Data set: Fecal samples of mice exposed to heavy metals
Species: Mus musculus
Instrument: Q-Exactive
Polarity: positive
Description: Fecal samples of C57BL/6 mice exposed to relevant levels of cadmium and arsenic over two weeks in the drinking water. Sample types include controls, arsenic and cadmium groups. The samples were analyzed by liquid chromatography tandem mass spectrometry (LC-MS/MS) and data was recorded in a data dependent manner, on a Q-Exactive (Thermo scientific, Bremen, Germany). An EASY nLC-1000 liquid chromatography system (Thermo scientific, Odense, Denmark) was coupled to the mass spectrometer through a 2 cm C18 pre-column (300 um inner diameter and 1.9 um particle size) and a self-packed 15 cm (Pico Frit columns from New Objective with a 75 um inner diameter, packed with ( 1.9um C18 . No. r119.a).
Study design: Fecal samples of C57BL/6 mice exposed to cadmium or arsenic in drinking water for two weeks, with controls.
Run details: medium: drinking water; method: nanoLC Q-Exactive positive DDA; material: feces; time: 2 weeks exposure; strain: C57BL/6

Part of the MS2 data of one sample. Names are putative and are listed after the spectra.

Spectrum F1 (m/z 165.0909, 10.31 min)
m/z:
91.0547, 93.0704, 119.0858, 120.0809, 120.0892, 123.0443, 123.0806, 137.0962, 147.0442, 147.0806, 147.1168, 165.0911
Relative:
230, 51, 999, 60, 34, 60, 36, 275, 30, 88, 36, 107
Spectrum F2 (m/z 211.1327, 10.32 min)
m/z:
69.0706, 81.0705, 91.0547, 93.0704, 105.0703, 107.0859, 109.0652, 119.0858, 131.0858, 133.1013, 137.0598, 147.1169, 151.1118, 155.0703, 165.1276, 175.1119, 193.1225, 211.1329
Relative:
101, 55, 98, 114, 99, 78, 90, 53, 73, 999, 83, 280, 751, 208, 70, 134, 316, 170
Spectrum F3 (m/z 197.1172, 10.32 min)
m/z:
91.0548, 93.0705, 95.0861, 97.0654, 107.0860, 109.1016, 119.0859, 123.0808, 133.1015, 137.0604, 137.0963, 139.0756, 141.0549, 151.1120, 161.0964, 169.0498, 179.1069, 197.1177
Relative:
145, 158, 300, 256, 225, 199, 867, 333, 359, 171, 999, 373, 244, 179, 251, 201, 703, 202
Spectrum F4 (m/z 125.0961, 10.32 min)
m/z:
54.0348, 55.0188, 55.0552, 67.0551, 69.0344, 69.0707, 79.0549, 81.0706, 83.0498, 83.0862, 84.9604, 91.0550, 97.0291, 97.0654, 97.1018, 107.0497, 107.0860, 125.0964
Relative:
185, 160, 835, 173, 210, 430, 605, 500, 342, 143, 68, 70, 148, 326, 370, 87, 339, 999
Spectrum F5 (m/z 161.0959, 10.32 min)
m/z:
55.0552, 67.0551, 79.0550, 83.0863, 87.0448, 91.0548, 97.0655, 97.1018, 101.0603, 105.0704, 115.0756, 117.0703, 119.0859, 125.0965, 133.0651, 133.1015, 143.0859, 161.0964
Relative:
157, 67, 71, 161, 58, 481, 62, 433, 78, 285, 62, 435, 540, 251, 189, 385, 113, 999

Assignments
F1 (165.0909): Composition C10H13O2+; not identified further. Confidence 1.00.
Fragment ions: m/z 165.0911 precursor; m/z 147.0806 C10H11O+ (H2O lost); m/z 137.0962 C9H13O+ (CO lost); m/z 123.0443 C7H7O2+ (C3H6 lost); m/z 119.0858 C9H11+ (CH2O2 lost); m/z 93.0704 C7H9+ (C3H4O2 lost); m/z 91.0547 C7H7+ (C3H6O2 lost)
F2 (211.1327): Putatively Jasmonic acid (C12H18O3, [M+H]+): CCC=CCC1C(=O)CCC1CC(=O)O.
Fragment ions: m/z 211.1329 precursor; m/z 193.1225 C12H17O2+ (H2O lost); m/z 175.1119 C12H15O+ (2 H2O lost); m/z 165.1276 C11H17O+ (CH2O2 lost); m/z 155.0703 C8H11O3+ from *CC1C(=O)CCC1CC(=O)O; m/z 151.1118 C10H15O+ from *C1CCC(=O)C1CC=CCC; m/z 147.1169 C11H15+ (CH2O2 + H2O lost); m/z 137.0598 C8H9O2+ (C4H10O lost); m/z 133.1013 C10H13+ (C2H6O3 lost); m/z 131.0858 C10H11+ (C2H8O3 lost); m/z 119.0858 C9H11+ (C3H8O3 lost); m/z 109.0652 C7H9O+; m/z 107.0859 C8H11+; m/z 105.0703 C8H9+; m/z 93.0704 C7H9+; m/z 91.0547 C7H7+; m/z 81.0705 C6H9+; m/z 69.0706 C5H9+ from *CC=CCC
F3 (197.1172): Composition C11H17O3+; not identified further.
Fragment ions: m/z 197.1177 precursor; m/z 179.1069 C11H15O2+ (H2O lost); m/z 161.0964 C11H13O+ (2 H2O lost); m/z 151.1120 C10H15O+ (CH2O2 lost); m/z 141.0549 C7H9O3+ (C4H8 lost); m/z 139.0756 C8H11O2+ (C3H6O lost); m/z 137.0963 C9H13O+ (C2H4O2 lost); m/z 137.0604 C8H9O2+ (C3H8O lost); m/z 133.1015 C10H13+ (CH2O2 + H2O lost); m/z 123.0808 C8H11O+ (C3H6O2 lost); m/z 119.0859 C9H11+ (C2H6O3 lost); m/z 109.1016 C8H13+ (C3H4O3 lost); m/z 107.0860 C8H11+ (C3H6O3 lost); m/z 97.0654 C6H9O+; m/z 95.0861 C7H11+; m/z 93.0705 C7H9+; m/z 91.0548 C7H7+
F4 (125.0961): Composition C8H13O+; not identified further. Confidence 1.00.
Fragment ions: m/z 125.0964 precursor; m/z 107.0860 C8H11+ (H2O lost); m/z 97.1018 C7H13+ (CO lost); m/z 97.0654 C6H9O+ (C2H4 lost); m/z 91.0550 C7H7+ (CH6O lost); m/z 83.0862 C6H11+ (C2H2O lost); m/z 83.0498 C5H7O+ (C3H6 lost); m/z 81.0706 C6H9+ (C2H4O lost); m/z 79.0549 C6H7+ (C2H6O lost); m/z 69.0707 C5H9+ (C3H4O lost); m/z 69.0344 C4H5O+ (C4H8 lost); m/z 67.0551 C5H7+ (C3H6O lost); m/z 55.0552 C4H7+ (C4H6O lost); m/z 55.0188 C3H3O+ (C5H10 lost)
F5 (161.0959): Composition C11H13O+; not identified further.
Fragment ions: m/z 161.0964 precursor; m/z 143.0859 C11H11+ (H2O lost); m/z 133.1015 C10H13+ (CO lost); m/z 133.0651 C9H9O+ (C2H4 lost); m/z 119.0859 C9H11+ (C2H2O lost); m/z 117.0703 C9H9+ (C2H4O lost); m/z 105.0704 C8H9+ (C3H4O lost); m/z 97.0655 C6H9O+ (C5H4 lost); m/z 91.0548 C7H7+ (C4H6O lost); m/z 79.0550 C6H7+ (C5H6O lost); m/z 67.0551 C5H7+ (C6H6O lost); m/z 55.0552 C4H7+
